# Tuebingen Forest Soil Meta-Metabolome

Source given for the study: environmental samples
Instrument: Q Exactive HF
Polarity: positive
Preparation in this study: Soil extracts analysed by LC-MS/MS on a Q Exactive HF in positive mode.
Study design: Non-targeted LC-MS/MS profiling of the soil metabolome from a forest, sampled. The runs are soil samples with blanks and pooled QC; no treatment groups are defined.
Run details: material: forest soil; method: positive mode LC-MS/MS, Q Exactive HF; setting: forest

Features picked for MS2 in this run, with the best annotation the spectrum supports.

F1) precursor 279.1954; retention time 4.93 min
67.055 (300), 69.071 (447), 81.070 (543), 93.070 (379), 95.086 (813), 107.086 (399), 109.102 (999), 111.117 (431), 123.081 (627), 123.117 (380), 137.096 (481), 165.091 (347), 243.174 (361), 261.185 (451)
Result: Ion C17H27O3+, likely [M+H]+ of C17H26O3; structure open. (p = 0.85).
Peak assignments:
  67.055: C5H7+
  69.071: C5H9+
  81.070: C6H9+
  93.070: C7H9+
  95.086: C7H11+
  107.086: C8H11+
  109.102: C8H13+
  111.117: C8H15+
  123.081: C8H11O+
  137.096: C9H13O+
  165.091: C10H13O2+
  243.174: C17H23O+ loss of 2 H2O
  261.185: C17H25O2+ loss of H2O

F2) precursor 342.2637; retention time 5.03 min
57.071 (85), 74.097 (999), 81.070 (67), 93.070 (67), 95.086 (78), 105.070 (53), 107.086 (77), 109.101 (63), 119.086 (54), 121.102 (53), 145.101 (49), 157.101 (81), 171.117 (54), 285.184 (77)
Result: The ion is C19H36NO4+. (p = 0.96).
Peak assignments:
  57.071: C4H9+
  81.070: C6H9+
  93.070: C7H9+
  95.086: C7H11+
  105.070: C8H9+
  107.086: C8H11+
  109.101: C8H13+
  119.086: C9H11+

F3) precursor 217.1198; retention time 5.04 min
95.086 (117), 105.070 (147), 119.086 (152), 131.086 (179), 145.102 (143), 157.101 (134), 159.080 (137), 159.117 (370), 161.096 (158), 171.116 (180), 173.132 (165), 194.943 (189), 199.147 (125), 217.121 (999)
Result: The ion is C14H17O2+. (p = 0.92).
Peak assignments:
  95.086: C7H11+
  105.070: C8H9+
  119.086: C9H11+ loss of C5H6O2
  159.080: C11H11O+ loss of C3H6O
  161.096: C11H13O+ loss of C3H4O
  217.121: C14H17O2+ (precursor)

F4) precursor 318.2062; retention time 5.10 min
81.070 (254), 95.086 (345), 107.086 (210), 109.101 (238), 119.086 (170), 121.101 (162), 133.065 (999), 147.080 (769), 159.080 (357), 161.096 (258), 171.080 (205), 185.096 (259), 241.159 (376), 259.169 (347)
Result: The ion is C19H28NO3+. (p = 1.00).
Peak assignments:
  81.070: C6H9+
  95.086: C7H11+
  107.086: C8H11+
  109.101: C8H13+
  119.086: C9H11+
  133.065: C9H9O+
  159.080: C11H11O+
  161.096: C11H13O+
  171.080: C12H11O+
  185.096: C13H13O+
  241.159: C17H21O+ loss of C2H7NO2
  259.169: C17H23O2+ loss of C2H5NO

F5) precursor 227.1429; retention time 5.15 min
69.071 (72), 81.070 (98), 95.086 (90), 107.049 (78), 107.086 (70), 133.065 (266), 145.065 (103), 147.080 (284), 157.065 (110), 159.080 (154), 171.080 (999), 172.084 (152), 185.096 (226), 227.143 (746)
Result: The ion is C16H19O+. (p = 1.00).
Peak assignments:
  69.071: C5H9+
  81.070: C6H9+
  95.086: C7H11+
  107.049: C7H7O+
  107.086: C8H11+
  133.065: C9H9O+ loss of C7H10
  145.065: C10H9O+ loss of C6H10
  157.065: C11H9O+ loss of C5H10
  159.080: C11H11O+ loss of C5H8
  171.080: C12H11O+ loss of C4H8
  185.096: C13H13O+ loss of C3H6
  227.143: C16H19O+ (precursor)

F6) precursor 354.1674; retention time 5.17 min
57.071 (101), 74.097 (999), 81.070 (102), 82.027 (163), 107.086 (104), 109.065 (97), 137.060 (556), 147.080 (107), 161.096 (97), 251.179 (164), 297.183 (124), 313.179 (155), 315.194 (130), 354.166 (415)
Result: The ion is C19H25NNaO4+. This ion alone may not settle the call. (p = 0.97).
Peak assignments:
  57.071: C4H9+
  74.097: C4H12N+
  81.070: C6H9+
  82.027: C2H5NNaO+
  107.086: C8H11+
  109.065: C7H9O+
  137.060: C8H9O2+
  161.096: C11H13O+
  354.166: C19H25NNaO4+ (precursor)

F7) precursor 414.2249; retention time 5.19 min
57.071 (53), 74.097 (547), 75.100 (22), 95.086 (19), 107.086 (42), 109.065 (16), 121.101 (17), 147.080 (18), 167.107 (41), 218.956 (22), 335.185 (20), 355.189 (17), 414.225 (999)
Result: The ion is C22H33NNaO5+. This ion alone may not settle the call. (p = 0.95).
Peak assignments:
  57.071: C4H9+
  74.097: C4H12N+
  107.086: C8H11+
  167.107: C10H15O2+
  414.225: C22H33NNaO5+ (precursor)

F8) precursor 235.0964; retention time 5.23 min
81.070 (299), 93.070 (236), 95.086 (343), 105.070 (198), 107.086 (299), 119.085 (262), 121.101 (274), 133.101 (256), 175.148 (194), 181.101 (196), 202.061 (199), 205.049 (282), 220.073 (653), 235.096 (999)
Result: Ion C13H15O4+, likely [M+H]+ of C13H14O4; structure open. (p = 0.94).
Peak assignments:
  81.070: C6H9+
  93.070: C7H9+
  95.086: C7H11+
  105.070: C8H9+
  107.086: C8H11+
  119.085: C9H11+
  205.049: C11H9O4+ loss of C2H6
  220.073: C12H12O4+•
  235.096: C13H15O4+ (precursor)

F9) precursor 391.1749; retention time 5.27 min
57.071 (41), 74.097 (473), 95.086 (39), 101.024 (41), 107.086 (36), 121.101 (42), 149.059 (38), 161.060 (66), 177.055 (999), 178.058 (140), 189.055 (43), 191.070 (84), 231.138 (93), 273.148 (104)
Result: Ion C21H27O7+, likely [M+H]+ of C21H26O7; structure open. (p = 0.94).
Peak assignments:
  57.071: C4H9+
  101.024: C4H5O3+
  161.060: C10H9O2+
  177.055: C10H9O3+
  189.055: C11H9O3+
  191.070: C11H11O3+
  231.138: C15H19O2+
  273.148: C17H21O3+

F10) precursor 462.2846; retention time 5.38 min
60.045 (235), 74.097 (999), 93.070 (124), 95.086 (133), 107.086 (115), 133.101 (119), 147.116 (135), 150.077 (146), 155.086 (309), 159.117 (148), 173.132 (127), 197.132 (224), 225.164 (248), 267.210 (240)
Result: Ion C26H40NO6+, likely [M+H]+ of C26H39NO6; structure open. (p = 0.79).
Peak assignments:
  60.045: C2H6NO+
  74.097: C4H12N+
  93.070: C7H9+
  95.086: C7H11+
  107.086: C8H11+
  150.077: C5H12NO4+
  155.086: C12H11+
  197.132: C15H17+
  225.164: C17H21+

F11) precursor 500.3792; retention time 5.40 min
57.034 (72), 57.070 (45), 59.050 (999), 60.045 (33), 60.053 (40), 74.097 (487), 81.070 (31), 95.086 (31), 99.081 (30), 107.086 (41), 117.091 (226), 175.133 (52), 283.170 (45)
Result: The ion is C24H54NO9+. Likely class: Organooxygen compounds. (p = 0.97).
Peak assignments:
  57.034: C3H5O+
  57.070: C4H9+
  59.050: C3H7O+
  107.086: C8H11+
  117.091: C6H13O2+
  175.133: C9H19O3+

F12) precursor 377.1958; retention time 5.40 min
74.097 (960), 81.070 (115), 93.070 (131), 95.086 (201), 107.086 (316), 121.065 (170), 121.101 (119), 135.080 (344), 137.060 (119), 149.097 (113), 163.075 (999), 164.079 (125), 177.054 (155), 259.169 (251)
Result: Ion C21H29O6+, likely [M+H]+ of C21H28O6; structure open. (p = 0.96).
Peak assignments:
  81.070: C6H9+
  93.070: C7H9+
  95.086: C7H11+
  107.086: C8H11+
  121.065: C8H9O+
  135.080: C9H11O+
  137.060: C8H9O2+
  149.097: C10H13O+
  163.075: C10H11O2+
  177.054: C10H9O3+
  259.169: C17H23O2+
Possible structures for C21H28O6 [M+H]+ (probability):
  CC1(COC(=O)CCC(=O)O)CCCC2(C)C3CCC(=O)C=C3C(=O)CC12 (0.12)
  other (0.88)

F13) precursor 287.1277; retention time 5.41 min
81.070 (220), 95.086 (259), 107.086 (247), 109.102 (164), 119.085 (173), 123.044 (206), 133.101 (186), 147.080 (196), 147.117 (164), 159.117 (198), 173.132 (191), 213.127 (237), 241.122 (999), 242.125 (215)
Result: The ion is C17H19O4+. (p = 1.00).
Peak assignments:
  81.070: C6H9+
  95.086: C7H11+
  107.086: C8H11+
  109.102: C8H13+
  119.085: C9H11+
  123.044: C7H7O2+
  213.127: C15H17O+ loss of C2H2O3
  241.122: C16H17O2+ loss of CH2O2

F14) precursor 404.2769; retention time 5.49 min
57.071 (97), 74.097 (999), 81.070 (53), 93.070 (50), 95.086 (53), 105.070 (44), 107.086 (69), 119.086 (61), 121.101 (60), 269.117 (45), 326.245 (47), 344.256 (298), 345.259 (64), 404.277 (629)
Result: The ion is C22H39NNaO4+. This ion alone may not settle the call. (p = 0.98).
Peak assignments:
  57.071: C4H9+
  74.097: C4H12N+
  81.070: C6H9+
  93.070: C7H9+
  95.086: C7H11+
  105.070: C8H9+
  107.086: C8H11+
  119.086: C9H11+
  326.245: C20H33NNaO+ loss of C2H6O3
  344.256: C20H35NNaO2+ loss of C2H4O2
  404.277: C22H39NNaO4+ (precursor)

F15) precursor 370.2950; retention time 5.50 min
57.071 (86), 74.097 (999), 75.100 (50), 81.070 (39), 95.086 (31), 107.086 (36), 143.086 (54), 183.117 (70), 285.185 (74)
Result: The ion is C21H40NO4+. (p = 0.99).
Peak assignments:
  57.071: C4H9+
  143.086: C11H11+
  183.117: C14H15+

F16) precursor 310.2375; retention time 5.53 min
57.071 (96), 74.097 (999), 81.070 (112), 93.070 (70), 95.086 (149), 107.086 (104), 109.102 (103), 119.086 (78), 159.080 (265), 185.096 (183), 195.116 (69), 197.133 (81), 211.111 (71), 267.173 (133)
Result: The ion is C18H32NO3+. (p = 0.99).
Peak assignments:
  57.071: C4H9+
  81.070: C6H9+
  93.070: C7H9+
  95.086: C7H11+
  107.086: C8H11+
  109.102: C8H13+
  119.086: C9H11+
  159.080: C11H11O+
  197.133: C15H17+

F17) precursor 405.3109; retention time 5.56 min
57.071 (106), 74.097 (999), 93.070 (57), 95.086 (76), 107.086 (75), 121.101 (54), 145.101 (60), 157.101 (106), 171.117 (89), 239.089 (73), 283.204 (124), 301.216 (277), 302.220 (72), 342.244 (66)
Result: The ion is C24H41N2O3+. This ion alone may not settle the call. (p = 0.93).
Peak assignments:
  57.071: C4H9+
  74.097: C4H12N+
  93.070: C7H9+
  95.086: C7H11+
  107.086: C8H11+
  301.216: C20H29O2+
  342.244: C22H32NO2+ loss of C2H9NO

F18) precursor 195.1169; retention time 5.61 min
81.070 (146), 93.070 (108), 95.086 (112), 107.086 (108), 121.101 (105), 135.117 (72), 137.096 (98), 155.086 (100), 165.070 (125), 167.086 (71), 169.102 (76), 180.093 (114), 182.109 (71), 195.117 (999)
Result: The ion is C15H15+. (p = 0.97).
Peak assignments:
  81.070: C6H9+
  93.070: C7H9+
  95.086: C7H11+
  107.086: C8H11+ loss of C7H4
  155.086: C12H11+ loss of C3H4
  165.070: C13H9+ loss of C2H6
  167.086: C13H11+ loss of C2H4
  169.102: C13H13+ loss of C2H2
  180.093: C14H12+•
  182.109: C14H14+•
  195.117: C15H15+ (precursor)

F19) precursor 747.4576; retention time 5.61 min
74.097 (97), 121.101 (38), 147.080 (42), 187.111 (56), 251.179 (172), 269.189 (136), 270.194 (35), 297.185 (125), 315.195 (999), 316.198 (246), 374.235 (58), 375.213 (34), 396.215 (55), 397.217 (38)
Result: Not annotated.

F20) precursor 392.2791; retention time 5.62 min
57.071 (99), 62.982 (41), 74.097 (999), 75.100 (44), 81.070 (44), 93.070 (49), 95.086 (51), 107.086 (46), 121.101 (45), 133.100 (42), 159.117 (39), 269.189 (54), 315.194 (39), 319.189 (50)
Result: The ion is C23H38NO4+. (p = 0.97).
Peak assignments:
  57.071: C4H9+
  74.097: C4H12N+
  81.070: C6H9+
  93.070: C7H9+
  95.086: C7H11+
  107.086: C8H11+

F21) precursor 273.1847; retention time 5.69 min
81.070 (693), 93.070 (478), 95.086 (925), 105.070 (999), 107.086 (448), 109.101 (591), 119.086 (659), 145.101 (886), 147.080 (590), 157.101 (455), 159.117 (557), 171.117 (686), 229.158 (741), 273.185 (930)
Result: The ion is C18H25O2+. (p = 0.99).
Peak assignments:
  81.070: C6H9+
  93.070: C7H9+
  95.086: C7H11+
  105.070: C8H9+
  107.086: C8H11+
  109.101: C8H13+
  119.086: C9H11+
  229.158: C16H21O+ loss of C2H4O
  273.185: C18H25O2+ (precursor)

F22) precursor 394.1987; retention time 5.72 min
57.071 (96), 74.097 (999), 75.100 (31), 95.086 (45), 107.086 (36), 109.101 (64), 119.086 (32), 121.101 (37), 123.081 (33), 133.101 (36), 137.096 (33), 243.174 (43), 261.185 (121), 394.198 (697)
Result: The ion is C22H29NNaO4+. This ion alone may not settle the call. (p = 0.97).
Peak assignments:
  57.071: C4H9+
  74.097: C4H12N+
  95.086: C7H11+
  109.101: C8H13+
  243.174: C17H23O+
  261.185: C17H25O2+
  394.198: C22H29NNaO4+ (precursor)

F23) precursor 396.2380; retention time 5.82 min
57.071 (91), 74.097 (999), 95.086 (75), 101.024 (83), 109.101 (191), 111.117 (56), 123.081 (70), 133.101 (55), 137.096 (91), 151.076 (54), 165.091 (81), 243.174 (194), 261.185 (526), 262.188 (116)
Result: The ion is C21H34NO6+. (p = 0.91).
Peak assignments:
  57.071: C4H9+
  95.086: C7H11+
  101.024: C4H5O3+
  109.101: C8H13+
  111.117: C8H15+
  123.081: C8H11O+
  137.096: C9H13O+
  151.076: C9H11O2+
  165.091: C10H13O2+
  243.174: C17H23O+
  261.185: C17H25O2+

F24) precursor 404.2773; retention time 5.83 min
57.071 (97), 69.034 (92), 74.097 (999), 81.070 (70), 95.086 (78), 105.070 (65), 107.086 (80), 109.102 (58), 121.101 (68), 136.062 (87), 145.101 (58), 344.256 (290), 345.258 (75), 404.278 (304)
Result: The ion is C22H39NNaO4+. This ion alone may not settle the call. (p = 0.98).
Peak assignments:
  57.071: C4H9+
  69.034: C4H5O+
  74.097: C4H12N+
  81.070: C6H9+
  95.086: C7H11+
  105.070: C8H9+
  107.086: C8H11+
  109.102: C8H13+
  344.256: C20H35NNaO2+ loss of C2H4O2
  404.278: C22H39NNaO4+ (precursor)

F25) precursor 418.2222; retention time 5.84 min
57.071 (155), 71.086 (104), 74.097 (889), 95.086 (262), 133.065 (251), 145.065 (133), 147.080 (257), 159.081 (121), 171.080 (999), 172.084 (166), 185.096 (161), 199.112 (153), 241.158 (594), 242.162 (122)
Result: The ion is C23H32NO6+. (p = 0.99).
Peak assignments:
  57.071: C4H9+
  71.086: C5H11+
  95.086: C7H11+
  133.065: C9H9O+
  145.065: C10H9O+
  159.081: C11H11O+
  171.080: C12H11O+
  185.096: C13H13O+
  199.112: C14H15O+
  241.158: C17H21O+

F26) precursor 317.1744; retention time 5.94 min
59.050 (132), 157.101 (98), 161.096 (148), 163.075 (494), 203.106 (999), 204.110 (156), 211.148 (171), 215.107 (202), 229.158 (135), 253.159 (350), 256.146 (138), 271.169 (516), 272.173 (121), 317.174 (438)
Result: Ion C19H25O4+, likely [M+H]+ of C19H24O4; structure open. (p = 0.99).
Peak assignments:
  59.050: C3H7O+
  161.096: C11H13O+
  163.075: C10H11O2+
  203.106: C13H15O2+
  211.148: C16H19+
  215.107: C14H15O2+
  229.158: C16H21O+ loss of C3H4O3
  253.159: C18H21O+ loss of CH2O2 + H2O
  256.146: C17H20O2+•
  271.169: C18H23O2+ loss of CH2O2
  317.174: C19H25O4+ (precursor)

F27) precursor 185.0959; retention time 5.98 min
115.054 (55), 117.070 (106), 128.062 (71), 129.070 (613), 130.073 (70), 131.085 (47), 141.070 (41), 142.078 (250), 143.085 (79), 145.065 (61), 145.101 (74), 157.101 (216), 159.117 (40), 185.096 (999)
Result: The ion is C13H13O+. (p = 1.00).
Peak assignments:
  115.054: C9H7+ loss of C4H6O
  117.070: C9H9+ loss of C4H4O
  128.062: C10H8+•
  129.070: C10H9+ loss of C3H4O
  141.070: C11H9+ loss of C2H4O
  142.078: C11H10+•
  143.085: C11H11+ loss of C2H2O
  145.065: C10H9O+ loss of C3H4
  185.096: C13H13O+ (precursor)

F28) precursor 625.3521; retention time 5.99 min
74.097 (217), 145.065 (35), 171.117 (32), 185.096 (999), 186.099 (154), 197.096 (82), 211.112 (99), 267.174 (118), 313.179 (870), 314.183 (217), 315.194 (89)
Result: The ion is C40H49O6+. (p = 0.97).
Peak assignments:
  185.096: C13H13O+
  197.096: C14H13O+
  211.112: C15H15O+
  267.174: C19H23O+
  313.179: C20H25O3+

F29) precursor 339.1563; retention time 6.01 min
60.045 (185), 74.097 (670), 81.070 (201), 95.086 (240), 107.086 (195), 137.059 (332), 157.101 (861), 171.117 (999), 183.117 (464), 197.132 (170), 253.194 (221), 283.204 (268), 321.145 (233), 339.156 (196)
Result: Ion C19H24NaO4+, likely [M+Na]+ of C19H24O4; structure open. This ion alone may not settle the call. (p = 0.92).
Peak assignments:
  81.070: C6H9+
  95.086: C7H11+
  107.086: C8H11+
  137.059: C8H9O2+
  183.117: C14H15+
  339.156: C19H24NaO4+ (precursor)

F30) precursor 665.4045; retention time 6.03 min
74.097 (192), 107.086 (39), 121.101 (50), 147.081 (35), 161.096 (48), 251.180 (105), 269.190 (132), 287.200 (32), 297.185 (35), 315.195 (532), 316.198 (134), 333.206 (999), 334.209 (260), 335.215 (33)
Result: The ion is C40H57O8+. Likely class: Prenol lipids. (p = 0.99).
Peak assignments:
  161.096: C11H13O+
  251.180: C19H23+
  269.190: C19H25O+
  315.195: C20H27O3+
  333.206: C20H29O4+
